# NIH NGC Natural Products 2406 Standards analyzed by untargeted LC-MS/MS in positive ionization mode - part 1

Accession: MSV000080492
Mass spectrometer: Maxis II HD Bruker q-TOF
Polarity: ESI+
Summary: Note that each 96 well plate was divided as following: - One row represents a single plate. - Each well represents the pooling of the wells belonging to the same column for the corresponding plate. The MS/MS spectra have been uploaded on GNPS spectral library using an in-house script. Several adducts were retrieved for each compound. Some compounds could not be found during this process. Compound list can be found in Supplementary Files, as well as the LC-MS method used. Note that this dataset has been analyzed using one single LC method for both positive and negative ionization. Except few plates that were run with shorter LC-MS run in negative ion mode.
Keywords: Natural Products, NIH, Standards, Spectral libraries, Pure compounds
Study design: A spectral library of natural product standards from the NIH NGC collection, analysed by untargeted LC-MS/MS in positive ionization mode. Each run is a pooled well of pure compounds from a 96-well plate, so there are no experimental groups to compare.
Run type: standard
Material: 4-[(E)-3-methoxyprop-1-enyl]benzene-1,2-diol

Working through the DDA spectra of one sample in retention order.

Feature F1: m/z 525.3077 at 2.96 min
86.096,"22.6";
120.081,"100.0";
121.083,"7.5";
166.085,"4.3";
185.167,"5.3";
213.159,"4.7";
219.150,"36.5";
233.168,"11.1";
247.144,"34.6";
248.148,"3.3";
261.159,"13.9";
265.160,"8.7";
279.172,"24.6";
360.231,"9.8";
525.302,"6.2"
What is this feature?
Ion C29H41N4O5+, likely [M+H]+ of C29H40N4O5; structure open. Estimated probability 0.97.
Peak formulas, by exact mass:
525.302: C29H41N4O5+ (precursor)
265.160: C19H21O+
261.159: C15H21N2O2+
247.144: C14H19N2O2+
219.150: C13H19N2O+
213.159: C11H21N2O2+
185.167: C10H21N2O+
120.081: C8H10N+
86.096: C5H12N+
Ranked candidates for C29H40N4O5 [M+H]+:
CC(C)CC(NC(=O)C(NC(=O)C(N)Cc1ccccc1)C(C)C)C(=O)NC(Cc1ccccc1)C(=O)O (in silico), p=18%
CCC(C)C(NC(=O)C(NC(=O)C(N)Cc1ccccc1)C(C)C)C(=O)NC(Cc1ccccc1)C(=O)O (in silico), p=5%
not listed, p=77%

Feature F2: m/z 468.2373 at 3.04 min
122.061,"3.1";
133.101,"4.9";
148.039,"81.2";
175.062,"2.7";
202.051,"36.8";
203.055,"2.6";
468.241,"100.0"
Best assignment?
Ion formula C27H34NO6+; adduct and structure open. Estimated probability 1.00.
Peak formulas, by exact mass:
468.241: C27H34NO6+ (precursor)
202.051: C11H8NO3+
148.039: C8H6NO2+
133.101: C10H13+

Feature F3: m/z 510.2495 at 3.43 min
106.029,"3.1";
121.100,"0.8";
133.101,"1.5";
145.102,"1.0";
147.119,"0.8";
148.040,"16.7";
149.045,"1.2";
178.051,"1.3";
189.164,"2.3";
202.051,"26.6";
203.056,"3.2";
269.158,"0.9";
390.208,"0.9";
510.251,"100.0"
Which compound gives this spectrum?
Ion C29H36NO7+, likely [M+H]+ of C29H35NO7; structure open. Estimated probability 0.99.
Peak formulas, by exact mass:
510.251: C29H36NO7+ (precursor)
202.051: C11H8NO3+
189.164: C14H21+
178.051: C9H8NO3+
148.040: C8H6NO2+
133.101: C10H13+
106.029: C6H4NO+
Ranked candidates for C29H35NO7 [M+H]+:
Pyripyropene O, CC(=O)OCC1(C)C(OC(C)=O)CCC2(C)C3Cc4c(cc(-c5cccnc5)oc4=O)OC3(C)CCC12, p=30%
CC(=O)OC1CCC2(C)C(CC(OC(C)=O)C3(C)Oc4cc(-c5cccnc5)oc(=O)c4CC23)C1(C)C (in silico), p=5%
not listed, p=65%

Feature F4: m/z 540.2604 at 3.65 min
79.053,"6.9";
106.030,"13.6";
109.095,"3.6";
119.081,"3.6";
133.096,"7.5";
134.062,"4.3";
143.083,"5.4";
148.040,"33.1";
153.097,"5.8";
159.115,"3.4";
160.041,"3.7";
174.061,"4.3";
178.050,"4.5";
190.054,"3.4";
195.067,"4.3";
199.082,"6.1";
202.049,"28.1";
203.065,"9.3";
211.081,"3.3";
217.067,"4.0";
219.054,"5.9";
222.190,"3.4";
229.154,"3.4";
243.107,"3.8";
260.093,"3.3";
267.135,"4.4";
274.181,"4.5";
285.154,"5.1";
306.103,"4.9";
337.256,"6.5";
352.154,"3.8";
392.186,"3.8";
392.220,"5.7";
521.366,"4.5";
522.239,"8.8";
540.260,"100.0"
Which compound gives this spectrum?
Ion formula C30H38NO8+; adduct and structure open. Estimated probability 0.93.
Peak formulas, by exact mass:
540.260: C30H38NO8+ (precursor)
392.186: C24H26NO4+ loss of C6H12O4
352.154: C21H22NO4+ loss of C9H16O4
337.256: C24H33O+
285.154: C11H25O8+
274.181: C17H24NO2+
260.093: C14H14NO4+
243.107: C8H19O8+
217.067: C16H9O+
211.081: C7H15O7+
202.049: C11H8NO3+
199.082: C6H15O7+
178.050: C9H8NO3+
160.041: C9H6NO2+
148.040: C8H6NO2+
134.062: C8H8NO+
106.030: C6H4NO+
79.053: C6H7+
Ranked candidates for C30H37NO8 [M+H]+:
Pyripyropene Q, CCC(=O)OCC1(C)C(OC(C)=O)CCC2(C)C3C(O)c4c(cc(-c5cccnc5)oc4=O)OC3(C)CCC12, p=16%
CC(=O)OC1CC2C3(C)COC(C)(C)OC3CCC2(C)C2C(O)c3c(cc(-c4cccnc4)oc3=O)OC12C, p=10%
COCC1(C)C(OC(=O)C2CC2)CCC2(C)C1CC(O)C1(C)Oc3cc(-c4cccnc4)oc(=O)c3C(O)C21, p=7%
CC(=O)OCC1(C)C(OC(C)=O)CCC2(C)C1CC(C)C1(C)Oc3cc(-c4cccnc4)oc(=O)c3C(O)C21, p=6%
CC(=O)OCC1(C)C(C)CCC2(C)C1CC(OC(C)=O)C1(C)Oc3cc(-c4cccnc4)oc(=O)c3C(O)C21, p=5%
not listed, p=56%

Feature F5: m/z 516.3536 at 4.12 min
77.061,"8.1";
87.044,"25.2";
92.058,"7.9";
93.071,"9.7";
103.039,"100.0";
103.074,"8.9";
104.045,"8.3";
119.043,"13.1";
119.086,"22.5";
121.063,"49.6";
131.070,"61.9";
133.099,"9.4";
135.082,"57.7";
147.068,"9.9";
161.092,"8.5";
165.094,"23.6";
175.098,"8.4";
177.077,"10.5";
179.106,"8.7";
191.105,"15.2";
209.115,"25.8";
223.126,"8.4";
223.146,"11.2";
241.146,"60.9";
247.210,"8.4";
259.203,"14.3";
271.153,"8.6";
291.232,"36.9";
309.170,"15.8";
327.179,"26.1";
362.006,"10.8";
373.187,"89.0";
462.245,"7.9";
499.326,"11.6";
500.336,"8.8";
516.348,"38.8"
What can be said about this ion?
Ion formula C27H50NO8+; adduct and structure open. Estimated probability 0.98.
Peak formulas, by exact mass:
516.348: C27H50NO8+ (precursor)
499.326: C27H47O8+ loss of NH3
373.187: C18H29O8+ loss of C9H21N
327.179: C17H27O6+ loss of C10H23NO2
291.232: C19H31O2+
271.153: C14H23O5+
259.203: C18H27O+
223.146: C17H19+
209.115: C12H17O3+
191.105: C12H15O2+
179.106: C11H15O2+
177.077: C7H13O5+
175.098: C8H15O4+
135.082: C9H11O+
131.070: C6H11O3+
121.063: C8H9O+
119.086: C9H11+
103.074: C5H11O2+
103.039: C4H7O3+
93.071: C7H9+
87.044: C4H7O2+
77.061: C3H9O2+
